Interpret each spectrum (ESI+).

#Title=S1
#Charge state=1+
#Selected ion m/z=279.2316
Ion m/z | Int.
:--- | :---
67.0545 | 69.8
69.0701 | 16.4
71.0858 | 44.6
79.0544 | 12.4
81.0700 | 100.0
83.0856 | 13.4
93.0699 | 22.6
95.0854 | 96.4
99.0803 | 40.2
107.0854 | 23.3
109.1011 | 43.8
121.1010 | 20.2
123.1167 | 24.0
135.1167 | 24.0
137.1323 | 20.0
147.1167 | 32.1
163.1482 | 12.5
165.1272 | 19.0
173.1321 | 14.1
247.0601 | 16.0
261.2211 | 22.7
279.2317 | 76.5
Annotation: The ion is C18H31O2+. Class: Fatty Acyls. Estimated probability 1.00. Elutes at 328 s.
Assigned peaks: 279.2317 = C18H31O2+ (precursor); 261.2211 = C18H29O+; 165.1272 = C11H17O+; 163.1482 = C12H19+; 137.1323 = C10H17+; 109.1011 = C8H13+; 107.0854 = C8H11+; 99.0803 = C6H11O+; 95.0854 = C7H11+; 93.0699 = C7H9+; 83.0856 = C6H11+; 81.0700 = C6H9+; 79.0544 = C6H7+; 71.0858 = C5H11+; 69.0701 = C5H9+; 67.0545 = C5H7+

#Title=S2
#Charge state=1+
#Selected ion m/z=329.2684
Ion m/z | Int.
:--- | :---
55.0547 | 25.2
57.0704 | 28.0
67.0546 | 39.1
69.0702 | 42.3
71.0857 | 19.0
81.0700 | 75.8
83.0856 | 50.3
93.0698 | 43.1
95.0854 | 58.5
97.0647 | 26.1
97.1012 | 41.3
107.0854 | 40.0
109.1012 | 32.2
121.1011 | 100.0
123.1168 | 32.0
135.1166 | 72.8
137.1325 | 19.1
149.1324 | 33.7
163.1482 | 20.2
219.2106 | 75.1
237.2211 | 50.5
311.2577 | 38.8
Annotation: C19H37O4+; most likely C19H36O4 as [M+H]+. No structure assigned. Class: Glycerolipids. Estimated probability 0.97. Elutes at 341 s.
Assigned peaks: 311.2577 = C19H35O3+; 237.2211 = C16H29O+; 219.2106 = C16H27+; 163.1482 = C12H19+; 149.1324 = C11H17+; 137.1325 = C10H17+; 109.1012 = C8H13+; 107.0854 = C8H11+; 97.1012 = C7H13+; 97.0647 = C6H9O+; 95.0854 = C7H11+; 93.0698 = C7H9+; 83.0856 = C6H11+; 81.0700 = C6H9+; 71.0857 = C5H11+; 69.0702 = C5H9+; 67.0546 = C5H7+; 57.0704 = C4H9+; 55.0547 = C4H7+

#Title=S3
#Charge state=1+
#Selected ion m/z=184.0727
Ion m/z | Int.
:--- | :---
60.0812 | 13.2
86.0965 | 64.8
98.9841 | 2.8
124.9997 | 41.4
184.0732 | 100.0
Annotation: The ion is C5H15NO4P+. Estimated probability 1.00. Elutes at 357 s.
Assigned peaks: 184.0732 = C5H15NO4P+ (precursor); 124.9997 = C2H6O4P+; 98.9841 = H4O4P+; 86.0965 = C5H12N+; 60.0812 = C3H10N+

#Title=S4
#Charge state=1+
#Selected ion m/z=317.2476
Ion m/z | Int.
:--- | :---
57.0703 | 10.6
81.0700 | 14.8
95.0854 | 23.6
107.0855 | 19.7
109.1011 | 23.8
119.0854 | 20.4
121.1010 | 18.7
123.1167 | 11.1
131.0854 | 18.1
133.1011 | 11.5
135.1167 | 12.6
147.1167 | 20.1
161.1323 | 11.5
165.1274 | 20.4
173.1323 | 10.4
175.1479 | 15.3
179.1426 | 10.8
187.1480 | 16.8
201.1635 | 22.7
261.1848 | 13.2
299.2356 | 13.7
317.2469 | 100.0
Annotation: The ion is C21H33O2+. Estimated probability 0.99. Elutes at 349 s.
Assigned peaks: 317.2469 = C21H33O2+ (precursor); 261.1848 = C17H25O2+; 201.1635 = C15H21+; 187.1480 = C14H19+; 179.1426 = C12H19O+; 175.1479 = C13H19+; 173.1323 = C13H17+; 165.1274 = C11H17O+; 161.1323 = C12H17+; 119.0854 = C9H11+; 109.1011 = C8H13+; 107.0855 = C8H11+; 95.0854 = C7H11+; 81.0700 = C6H9+; 57.0703 = C4H9+

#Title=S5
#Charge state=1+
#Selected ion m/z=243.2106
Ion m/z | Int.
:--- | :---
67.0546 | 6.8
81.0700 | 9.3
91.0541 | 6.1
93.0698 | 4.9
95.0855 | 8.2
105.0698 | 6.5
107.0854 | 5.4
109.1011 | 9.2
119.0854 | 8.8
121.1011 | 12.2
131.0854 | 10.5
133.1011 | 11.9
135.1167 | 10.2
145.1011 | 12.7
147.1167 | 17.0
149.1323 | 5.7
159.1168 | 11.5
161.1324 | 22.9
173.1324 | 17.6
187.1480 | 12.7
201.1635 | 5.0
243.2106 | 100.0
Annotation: The ion is C18H27+. Estimated probability 1.00. Elutes at 332 s.
Assigned peaks: 243.2106 = C18H27+ (precursor); 201.1635 = C15H21+; 187.1480 = C14H19+; 173.1324 = C13H17+; 161.1324 = C12H17+; 159.1168 = C12H15+; 149.1323 = C11H17+; 119.0854 = C9H11+; 109.1011 = C8H13+; 107.0854 = C8H11+; 105.0698 = C8H9+; 95.0855 = C7H11+; 93.0698 = C7H9+; 91.0541 = C7H7+; 81.0700 = C6H9+; 67.0546 = C5H7+

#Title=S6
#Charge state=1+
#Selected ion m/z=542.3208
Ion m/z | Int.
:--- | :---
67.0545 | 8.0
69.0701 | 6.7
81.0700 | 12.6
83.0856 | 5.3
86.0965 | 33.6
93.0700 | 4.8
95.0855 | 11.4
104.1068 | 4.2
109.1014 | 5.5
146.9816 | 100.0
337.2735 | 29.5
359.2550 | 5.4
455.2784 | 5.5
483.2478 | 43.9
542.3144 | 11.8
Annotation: C26H50NNaO7P+; most likely C26H50NO7P as [M+Na]+. No structure assigned. Class: Glycerophospholipids. Estimated probability 0.97. Elutes at 360 s.
Assigned peaks: 483.2478 = C23H41NaO7P+; 359.2550 = C21H36NaO3+; 337.2735 = C21H37O3+; 146.9816 = C2H5NaO4P+; 109.1014 = C8H13+; 104.1068 = C5H14NO+; 95.0855 = C7H11+; 93.0700 = C7H9+; 86.0965 = C5H12N+; 83.0856 = C6H11+; 81.0700 = C6H9+; 69.0701 = C5H9+; 67.0545 = C5H7+

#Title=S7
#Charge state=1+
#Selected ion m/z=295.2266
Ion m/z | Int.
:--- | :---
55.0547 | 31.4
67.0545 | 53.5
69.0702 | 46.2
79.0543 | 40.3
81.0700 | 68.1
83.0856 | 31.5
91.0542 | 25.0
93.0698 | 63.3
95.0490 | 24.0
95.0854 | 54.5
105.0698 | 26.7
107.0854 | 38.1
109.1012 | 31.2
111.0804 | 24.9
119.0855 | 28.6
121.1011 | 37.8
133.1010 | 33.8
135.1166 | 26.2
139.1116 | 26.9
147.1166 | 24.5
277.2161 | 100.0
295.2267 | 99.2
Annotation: The ion is C18H31O3+. Estimated probability 1.00. Elutes at 345 s.
Assigned peaks: 295.2267 = C18H31O3+ (precursor); 277.2161 = C18H29O2+; 139.1116 = C9H15O+; 119.0855 = C9H11+; 111.0804 = C7H11O+; 109.1012 = C8H13+; 107.0854 = C8H11+; 105.0698 = C8H9+; 95.0854 = C7H11+; 95.0490 = C6H7O+; 93.0698 = C7H9+; 91.0542 = C7H7+; 83.0856 = C6H11+; 81.0700 = C6H9+; 79.0543 = C6H7+; 69.0702 = C5H9+; 67.0545 = C5H7+; 55.0547 = C4H7+

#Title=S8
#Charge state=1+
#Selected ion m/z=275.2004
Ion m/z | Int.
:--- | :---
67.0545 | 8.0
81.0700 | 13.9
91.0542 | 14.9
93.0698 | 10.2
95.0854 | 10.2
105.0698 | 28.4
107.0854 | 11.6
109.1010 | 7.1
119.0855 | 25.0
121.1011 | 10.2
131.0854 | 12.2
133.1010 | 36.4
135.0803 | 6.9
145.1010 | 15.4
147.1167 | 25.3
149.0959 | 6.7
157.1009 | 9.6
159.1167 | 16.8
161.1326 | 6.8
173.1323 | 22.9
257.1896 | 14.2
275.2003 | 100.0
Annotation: The ion is C18H27O2+. Class: Fatty Acyls. Estimated probability 1.00. Elutes at 327 s.
Assigned peaks: 275.2003 = C18H27O2+ (precursor); 257.1896 = C18H25O+; 173.1323 = C13H17+; 161.1326 = C12H17+; 159.1167 = C12H15+; 157.1009 = C12H13+; 149.0959 = C10H13O+; 135.0803 = C9H11O+; 119.0855 = C9H11+; 109.1010 = C8H13+; 107.0854 = C8H11+; 105.0698 = C8H9+; 95.0854 = C7H11+; 93.0698 = C7H9+; 91.0542 = C7H7+; 81.0700 = C6H9+; 67.0545 = C5H7+

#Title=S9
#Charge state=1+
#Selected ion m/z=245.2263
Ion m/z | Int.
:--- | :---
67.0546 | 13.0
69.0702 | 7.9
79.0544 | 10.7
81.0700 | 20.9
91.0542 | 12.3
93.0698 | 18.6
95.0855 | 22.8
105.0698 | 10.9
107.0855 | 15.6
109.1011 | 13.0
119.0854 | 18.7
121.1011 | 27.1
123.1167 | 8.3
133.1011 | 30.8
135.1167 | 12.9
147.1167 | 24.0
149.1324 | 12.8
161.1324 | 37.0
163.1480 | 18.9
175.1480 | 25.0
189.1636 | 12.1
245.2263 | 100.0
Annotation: The ion is C18H29+. Estimated probability 1.00. Elutes at 349 s.
Assigned peaks: 245.2263 = C18H29+ (precursor); 189.1636 = C14H21+; 175.1480 = C13H19+; 163.1480 = C12H19+; 161.1324 = C12H17+; 149.1324 = C11H17+; 119.0854 = C9H11+; 109.1011 = C8H13+; 107.0855 = C8H11+; 105.0698 = C8H9+; 95.0855 = C7H11+; 93.0698 = C7H9+; 91.0542 = C7H7+; 81.0700 = C6H9+; 79.0544 = C6H7+; 69.0702 = C5H9+; 67.0546 = C5H7+

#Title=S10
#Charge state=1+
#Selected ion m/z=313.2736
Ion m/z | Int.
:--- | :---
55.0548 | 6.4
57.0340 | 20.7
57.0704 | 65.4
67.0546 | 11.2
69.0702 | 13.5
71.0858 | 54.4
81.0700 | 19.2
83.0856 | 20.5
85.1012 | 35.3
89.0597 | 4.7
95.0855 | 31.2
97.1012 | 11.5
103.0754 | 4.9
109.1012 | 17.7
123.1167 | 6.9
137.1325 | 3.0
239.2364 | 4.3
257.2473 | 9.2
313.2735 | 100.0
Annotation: The ion is C19H37O3+. Class: Glycerolipids. Estimated probability 1.00. Elutes at 361 s.
Assigned peaks: 313.2735 = C19H37O3+ (precursor); 257.2473 = C16H33O2+; 239.2364 = C16H31O+; 137.1325 = C10H17+; 109.1012 = C8H13+; 103.0754 = C5H11O2+; 97.1012 = C7H13+; 95.0855 = C7H11+; 85.1012 = C6H13+; 83.0856 = C6H11+; 81.0700 = C6H9+; 71.0858 = C5H11+; 69.0702 = C5H9+; 67.0546 = C5H7+; 57.0704 = C4H9+; 57.0340 = C3H5O+; 55.0548 = C4H7+

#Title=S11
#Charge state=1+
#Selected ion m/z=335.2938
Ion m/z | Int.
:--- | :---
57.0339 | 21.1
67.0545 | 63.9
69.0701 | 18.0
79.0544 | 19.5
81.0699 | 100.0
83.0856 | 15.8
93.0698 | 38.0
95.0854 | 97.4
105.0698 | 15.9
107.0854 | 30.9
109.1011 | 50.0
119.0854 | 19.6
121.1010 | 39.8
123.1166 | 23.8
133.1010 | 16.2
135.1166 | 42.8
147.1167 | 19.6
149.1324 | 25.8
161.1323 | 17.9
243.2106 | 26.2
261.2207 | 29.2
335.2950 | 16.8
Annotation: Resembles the [M+H]+ spectrum of FA 18:3 ethyl ester (m/z 307.2632); the precursor differs by +C2H4. (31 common, 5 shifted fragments) Ion C22H39O2+, neutral C22H38O2. Most simply C2H4 more (chain two carbons longer, or two methyls), position undetermined. The scaffold is a hypothesis. Elutes at 338 s.
Assigned peaks: 335.2950 = C22H39O2+ (precursor); 261.2207 = C18H29O+; 161.1323 = C12H17+; 149.1324 = C11H17+; 119.0854 = C9H11+; 109.1011 = C8H13+; 107.0854 = C8H11+; 105.0698 = C8H9+; 95.0854 = C7H11+; 93.0698 = C7H9+; 83.0856 = C6H11+; 81.0699 = C6H9+; 79.0544 = C6H7+; 69.0701 = C5H9+; 67.0545 = C5H7+

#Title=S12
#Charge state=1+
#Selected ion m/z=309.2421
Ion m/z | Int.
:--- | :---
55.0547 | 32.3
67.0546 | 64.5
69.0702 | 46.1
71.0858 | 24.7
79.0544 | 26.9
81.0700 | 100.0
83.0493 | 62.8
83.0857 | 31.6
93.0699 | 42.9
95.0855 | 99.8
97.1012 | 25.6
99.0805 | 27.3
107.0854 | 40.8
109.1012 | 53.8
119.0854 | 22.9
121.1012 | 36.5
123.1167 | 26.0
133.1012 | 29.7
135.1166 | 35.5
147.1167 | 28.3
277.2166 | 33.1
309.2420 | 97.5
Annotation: The ion is C19H33O3+. Estimated probability 1.00. Elutes at 353 s.
Assigned peaks: 309.2420 = C19H33O3+ (precursor); 277.2166 = C18H29O2+; 119.0854 = C9H11+; 109.1012 = C8H13+; 107.0854 = C8H11+; 99.0805 = C6H11O+; 97.1012 = C7H13+; 95.0855 = C7H11+; 93.0699 = C7H9+; 83.0857 = C6H11+; 83.0493 = C5H7O+; 81.0700 = C6H9+; 79.0544 = C6H7+; 71.0858 = C5H11+; 69.0702 = C5H9+; 67.0546 = C5H7+; 55.0547 = C4H7+

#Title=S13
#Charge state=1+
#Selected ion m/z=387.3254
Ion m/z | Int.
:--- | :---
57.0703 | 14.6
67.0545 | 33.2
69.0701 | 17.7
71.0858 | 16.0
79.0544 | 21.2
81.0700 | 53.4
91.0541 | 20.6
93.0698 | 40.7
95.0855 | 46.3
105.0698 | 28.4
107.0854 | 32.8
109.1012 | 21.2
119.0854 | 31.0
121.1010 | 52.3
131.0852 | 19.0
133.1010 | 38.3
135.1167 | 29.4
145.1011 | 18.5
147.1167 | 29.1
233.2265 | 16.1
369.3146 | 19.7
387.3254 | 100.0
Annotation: The ion is C26H43O2+. Estimated probability 0.99. Elutes at 343 s.
Assigned peaks: 387.3254 = C26H43O2+ (precursor); 369.3146 = C26H41O+; 233.2265 = C17H29+; 119.0854 = C9H11+; 109.1012 = C8H13+; 107.0854 = C8H11+; 105.0698 = C8H9+; 95.0855 = C7H11+; 93.0698 = C7H9+; 91.0541 = C7H7+; 81.0700 = C6H9+; 79.0544 = C6H7+; 71.0858 = C5H11+; 69.0701 = C5H9+; 67.0545 = C5H7+; 57.0703 = C4H9+

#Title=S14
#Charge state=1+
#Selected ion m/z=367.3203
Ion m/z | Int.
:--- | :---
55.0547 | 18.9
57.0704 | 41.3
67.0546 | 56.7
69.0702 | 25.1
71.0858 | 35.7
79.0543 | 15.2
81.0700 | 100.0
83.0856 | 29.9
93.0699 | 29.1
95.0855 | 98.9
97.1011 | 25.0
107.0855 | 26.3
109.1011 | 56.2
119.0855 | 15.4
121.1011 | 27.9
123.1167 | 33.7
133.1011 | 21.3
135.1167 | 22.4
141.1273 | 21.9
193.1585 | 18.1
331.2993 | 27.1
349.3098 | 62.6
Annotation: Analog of FA 22:1; mass difference +27.9949, +CO. (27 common, 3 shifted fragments) Ion C23H43O3+, neutral C23H42O3. Treat the relationship as a lead only. Elutes at 358 s.
Assigned peaks: 349.3098 = C23H41O2+; 331.2993 = C23H39O+; 193.1585 = C13H21O+; 109.1011 = C8H13+; 107.0855 = C8H11+; 97.1011 = C7H13+; 95.0855 = C7H11+; 93.0699 = C7H9+; 83.0856 = C6H11+; 81.0700 = C6H9+; 79.0543 = C6H7+; 71.0858 = C5H11+; 69.0702 = C5H9+; 67.0546 = C5H7+; 57.0704 = C4H9+; 55.0547 = C4H7+

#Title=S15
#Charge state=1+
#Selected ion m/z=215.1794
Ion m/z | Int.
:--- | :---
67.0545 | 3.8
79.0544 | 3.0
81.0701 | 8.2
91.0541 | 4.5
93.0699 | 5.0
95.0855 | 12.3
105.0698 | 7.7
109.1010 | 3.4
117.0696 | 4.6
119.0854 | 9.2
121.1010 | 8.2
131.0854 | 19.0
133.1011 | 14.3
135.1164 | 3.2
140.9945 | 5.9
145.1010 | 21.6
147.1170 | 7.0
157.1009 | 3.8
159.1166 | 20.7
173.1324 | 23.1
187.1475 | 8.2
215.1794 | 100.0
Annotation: The ion is C16H23+. Estimated probability 1.00. Elutes at 329 s.
Assigned peaks: 215.1794 = C16H23+ (precursor); 187.1475 = C14H19+; 173.1324 = C13H17+; 159.1166 = C12H15+; 157.1009 = C12H13+; 119.0854 = C9H11+; 117.0696 = C9H9+; 109.1010 = C8H13+; 105.0698 = C8H9+; 95.0855 = C7H11+; 93.0699 = C7H9+; 91.0541 = C7H7+; 81.0701 = C6H9+; 79.0544 = C6H7+; 67.0545 = C5H7+

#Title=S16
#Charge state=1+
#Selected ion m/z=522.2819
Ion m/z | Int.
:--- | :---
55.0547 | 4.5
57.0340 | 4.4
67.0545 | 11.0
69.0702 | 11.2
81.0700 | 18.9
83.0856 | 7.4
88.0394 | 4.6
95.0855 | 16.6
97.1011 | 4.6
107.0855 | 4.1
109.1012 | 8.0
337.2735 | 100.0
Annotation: The ion is C24H45NO9P+. Class: Glycerophospholipids. Estimated probability 0.99. Elutes at 348 s.
Assigned peaks: 337.2735 = C21H37O3+; 109.1012 = C8H13+; 107.0855 = C8H11+; 97.1011 = C7H13+; 95.0855 = C7H11+; 88.0394 = C3H6NO2+; 83.0856 = C6H11+; 81.0700 = C6H9+; 69.0702 = C5H9+; 67.0545 = C5H7+; 57.0340 = C3H5O+; 55.0547 = C4H7+

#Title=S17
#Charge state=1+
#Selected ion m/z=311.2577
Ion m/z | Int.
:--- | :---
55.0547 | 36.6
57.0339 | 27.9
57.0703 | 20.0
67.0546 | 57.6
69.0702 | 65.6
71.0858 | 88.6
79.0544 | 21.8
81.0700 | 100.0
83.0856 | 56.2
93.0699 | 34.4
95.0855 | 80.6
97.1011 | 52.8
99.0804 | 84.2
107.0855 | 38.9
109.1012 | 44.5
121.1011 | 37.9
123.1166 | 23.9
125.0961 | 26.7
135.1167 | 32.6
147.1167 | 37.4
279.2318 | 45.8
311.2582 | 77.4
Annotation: The ion is C19H35O3+. Class: Fatty Acyls. Estimated probability 1.00. Elutes at 336 s.
Assigned peaks: 311.2582 = C19H35O3+ (precursor); 279.2318 = C18H31O2+; 125.0961 = C8H13O+; 109.1012 = C8H13+; 107.0855 = C8H11+; 99.0804 = C6H11O+; 97.1011 = C7H13+; 95.0855 = C7H11+; 93.0699 = C7H9+; 83.0856 = C6H11+; 81.0700 = C6H9+; 79.0544 = C6H7+; 71.0858 = C5H11+; 69.0702 = C5H9+; 67.0546 = C5H7+; 57.0703 = C4H9+; 57.0339 = C3H5O+; 55.0547 = C4H7+

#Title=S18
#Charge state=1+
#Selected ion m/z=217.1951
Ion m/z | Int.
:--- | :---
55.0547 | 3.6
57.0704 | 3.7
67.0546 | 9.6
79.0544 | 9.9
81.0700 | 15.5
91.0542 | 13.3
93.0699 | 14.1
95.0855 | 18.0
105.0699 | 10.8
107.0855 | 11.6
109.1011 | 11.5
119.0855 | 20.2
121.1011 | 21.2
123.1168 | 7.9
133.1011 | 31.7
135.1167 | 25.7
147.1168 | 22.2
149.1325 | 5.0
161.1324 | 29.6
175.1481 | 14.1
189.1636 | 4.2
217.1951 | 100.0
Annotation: The ion is C16H25+. Estimated probability 1.00. Elutes at 353 s.
Assigned peaks: 217.1951 = C16H25+ (precursor); 189.1636 = C14H21+; 175.1481 = C13H19+; 161.1324 = C12H17+; 149.1325 = C11H17+; 119.0855 = C9H11+; 109.1011 = C8H13+; 107.0855 = C8H11+; 105.0699 = C8H9+; 95.0855 = C7H11+; 93.0699 = C7H9+; 91.0542 = C7H7+; 81.0700 = C6H9+; 79.0544 = C6H7+; 67.0546 = C5H7+; 57.0704 = C4H9+; 55.0547 = C4H7+

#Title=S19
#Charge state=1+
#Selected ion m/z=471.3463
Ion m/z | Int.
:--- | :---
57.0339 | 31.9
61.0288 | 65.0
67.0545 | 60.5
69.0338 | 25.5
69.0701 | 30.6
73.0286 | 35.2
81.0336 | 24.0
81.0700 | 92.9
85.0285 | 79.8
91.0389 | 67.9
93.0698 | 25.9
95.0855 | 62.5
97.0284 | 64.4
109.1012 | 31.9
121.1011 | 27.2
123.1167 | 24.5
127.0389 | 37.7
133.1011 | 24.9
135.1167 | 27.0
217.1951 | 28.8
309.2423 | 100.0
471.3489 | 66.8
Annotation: Precursor ion composition C30H47O4+; no structure assigned. Elutes at 346 s.
Assigned peaks: 471.3489 = C30H47O4+ (precursor); 309.2423 = C19H33O3+; 217.1951 = C16H25+; 127.0389 = C6H7O3+; 109.1012 = C8H13+; 97.0284 = C5H5O2+; 95.0855 = C7H11+; 93.0698 = C7H9+; 91.0389 = C3H7O3+; 85.0285 = C4H5O2+; 81.0700 = C6H9+; 81.0336 = C5H5O+; 73.0286 = C3H5O2+; 69.0701 = C5H9+; 69.0338 = C4H5O+; 67.0545 = C5H7+; 61.0288 = C2H5O2+; 57.0339 = C3H5O+

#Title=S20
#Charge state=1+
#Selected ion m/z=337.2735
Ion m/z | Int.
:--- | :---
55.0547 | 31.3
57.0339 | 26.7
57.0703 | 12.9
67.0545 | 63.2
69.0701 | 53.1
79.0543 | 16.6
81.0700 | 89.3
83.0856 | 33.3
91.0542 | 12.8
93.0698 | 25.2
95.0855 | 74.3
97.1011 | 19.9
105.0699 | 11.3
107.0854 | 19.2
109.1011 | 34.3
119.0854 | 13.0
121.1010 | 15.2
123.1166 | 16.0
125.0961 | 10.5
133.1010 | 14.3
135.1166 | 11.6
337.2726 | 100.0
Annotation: The ion is C21H37O3+. Estimated probability 1.00. Elutes at 338 s.
Assigned peaks: 337.2726 = C21H37O3+ (precursor); 125.0961 = C8H13O+; 119.0854 = C9H11+; 109.1011 = C8H13+; 107.0854 = C8H11+; 105.0699 = C8H9+; 97.1011 = C7H13+; 95.0855 = C7H11+; 93.0698 = C7H9+; 91.0542 = C7H7+; 83.0856 = C6H11+; 81.0700 = C6H9+; 79.0543 = C6H7+; 69.0701 = C5H9+; 67.0545 = C5H7+; 57.0703 = C4H9+; 57.0339 = C3H5O+; 55.0547 = C4H7+

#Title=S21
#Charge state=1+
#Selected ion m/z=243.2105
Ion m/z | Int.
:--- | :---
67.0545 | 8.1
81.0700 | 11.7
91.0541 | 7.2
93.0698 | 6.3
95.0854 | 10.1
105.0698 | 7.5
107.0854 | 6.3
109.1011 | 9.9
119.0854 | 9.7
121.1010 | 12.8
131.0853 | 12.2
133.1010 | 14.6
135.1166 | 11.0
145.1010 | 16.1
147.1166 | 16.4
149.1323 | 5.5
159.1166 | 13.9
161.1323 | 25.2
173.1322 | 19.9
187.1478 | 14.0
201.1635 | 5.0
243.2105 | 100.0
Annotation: The ion is C18H27+. Estimated probability 1.00. Elutes at 359 s.
Assigned peaks: 243.2105 = C18H27+ (precursor); 201.1635 = C15H21+; 187.1478 = C14H19+; 173.1322 = C13H17+; 161.1323 = C12H17+; 159.1166 = C12H15+; 149.1323 = C11H17+; 119.0854 = C9H11+; 109.1011 = C8H13+; 107.0854 = C8H11+; 105.0698 = C8H9+; 95.0854 = C7H11+; 93.0698 = C7H9+; 91.0541 = C7H7+; 81.0700 = C6H9+; 67.0545 = C5H7+

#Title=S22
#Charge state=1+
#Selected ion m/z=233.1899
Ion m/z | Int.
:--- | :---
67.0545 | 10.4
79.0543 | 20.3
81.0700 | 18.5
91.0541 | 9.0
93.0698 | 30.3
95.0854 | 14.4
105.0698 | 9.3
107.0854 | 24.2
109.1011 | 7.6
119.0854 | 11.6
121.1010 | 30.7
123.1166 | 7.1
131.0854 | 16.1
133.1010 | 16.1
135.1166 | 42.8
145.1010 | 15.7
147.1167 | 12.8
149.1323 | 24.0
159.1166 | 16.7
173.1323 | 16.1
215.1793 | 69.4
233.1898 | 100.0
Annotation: The ion is C16H25O+. Estimated probability 1.00. Elutes at 327 s.
Assigned peaks: 233.1898 = C16H25O+ (precursor); 215.1793 = C16H23+; 173.1323 = C13H17+; 159.1166 = C12H15+; 149.1323 = C11H17+; 119.0854 = C9H11+; 109.1011 = C8H13+; 107.0854 = C8H11+; 105.0698 = C8H9+; 95.0854 = C7H11+; 93.0698 = C7H9+; 91.0541 = C7H7+; 81.0700 = C6H9+; 79.0543 = C6H7+; 67.0545 = C5H7+

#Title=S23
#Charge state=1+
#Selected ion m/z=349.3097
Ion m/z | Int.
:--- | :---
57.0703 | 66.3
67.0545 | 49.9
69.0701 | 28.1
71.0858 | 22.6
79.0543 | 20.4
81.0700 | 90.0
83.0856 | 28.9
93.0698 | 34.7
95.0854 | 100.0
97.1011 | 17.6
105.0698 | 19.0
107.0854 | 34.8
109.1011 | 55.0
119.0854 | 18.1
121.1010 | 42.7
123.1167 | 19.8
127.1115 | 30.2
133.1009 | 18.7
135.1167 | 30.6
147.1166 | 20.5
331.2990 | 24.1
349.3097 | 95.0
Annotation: The ion is C23H41O2+. Estimated probability 1.00. Elutes at 330 s.
Assigned peaks: 349.3097 = C23H41O2+ (precursor); 331.2990 = C23H39O+; 127.1115 = C8H15O+; 119.0854 = C9H11+; 109.1011 = C8H13+; 107.0854 = C8H11+; 105.0698 = C8H9+; 97.1011 = C7H13+; 95.0854 = C7H11+; 93.0698 = C7H9+; 83.0856 = C6H11+; 81.0700 = C6H9+; 79.0543 = C6H7+; 71.0858 = C5H11+; 69.0701 = C5H9+; 67.0545 = C5H7+; 57.0703 = C4H9+

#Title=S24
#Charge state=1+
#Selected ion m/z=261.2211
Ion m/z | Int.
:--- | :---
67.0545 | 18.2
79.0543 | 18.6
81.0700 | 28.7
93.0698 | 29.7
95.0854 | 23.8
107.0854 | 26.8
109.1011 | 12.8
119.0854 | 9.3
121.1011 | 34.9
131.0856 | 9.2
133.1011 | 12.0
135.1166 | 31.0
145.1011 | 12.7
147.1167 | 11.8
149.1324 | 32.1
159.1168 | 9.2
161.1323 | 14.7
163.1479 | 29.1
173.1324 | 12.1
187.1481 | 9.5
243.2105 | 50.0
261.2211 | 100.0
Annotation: The ion is C18H29O+. Class: Fatty Acyls. Estimated probability 1.00. Elutes at 340 s.
Assigned peaks: 261.2211 = C18H29O+ (precursor); 243.2105 = C18H27+; 187.1481 = C14H19+; 173.1324 = C13H17+; 163.1479 = C12H19+; 161.1323 = C12H17+; 159.1168 = C12H15+; 149.1324 = C11H17+; 119.0854 = C9H11+; 109.1011 = C8H13+; 107.0854 = C8H11+; 95.0854 = C7H11+; 93.0698 = C7H9+; 81.0700 = C6H9+; 79.0543 = C6H7+; 67.0545 = C5H7+

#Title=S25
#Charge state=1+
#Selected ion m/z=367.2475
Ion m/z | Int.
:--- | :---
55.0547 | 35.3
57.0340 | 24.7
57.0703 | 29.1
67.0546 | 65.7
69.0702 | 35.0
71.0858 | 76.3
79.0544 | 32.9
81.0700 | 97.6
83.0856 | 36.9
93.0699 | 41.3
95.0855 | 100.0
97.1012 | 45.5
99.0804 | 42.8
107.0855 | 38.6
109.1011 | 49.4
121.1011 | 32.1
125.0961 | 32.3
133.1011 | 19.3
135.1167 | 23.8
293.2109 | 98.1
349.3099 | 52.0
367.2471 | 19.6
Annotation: The ion is C21H35O5+. Estimated probability 0.96. Elutes at 336 s.
Assigned peaks: 367.2471 = C21H35O5+ (precursor); 293.2109 = C18H29O3+; 125.0961 = C8H13O+; 109.1011 = C8H13+; 107.0855 = C8H11+; 99.0804 = C6H11O+; 97.1012 = C7H13+; 95.0855 = C7H11+; 93.0699 = C7H9+; 83.0856 = C6H11+; 81.0700 = C6H9+; 79.0544 = C6H7+; 71.0858 = C5H11+; 69.0702 = C5H9+; 67.0546 = C5H7+; 57.0703 = C4H9+; 57.0340 = C3H5O+; 55.0547 = C4H7+

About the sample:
Source given for the study: environmental samples
Mass spectrometer: Q Exactive
Sample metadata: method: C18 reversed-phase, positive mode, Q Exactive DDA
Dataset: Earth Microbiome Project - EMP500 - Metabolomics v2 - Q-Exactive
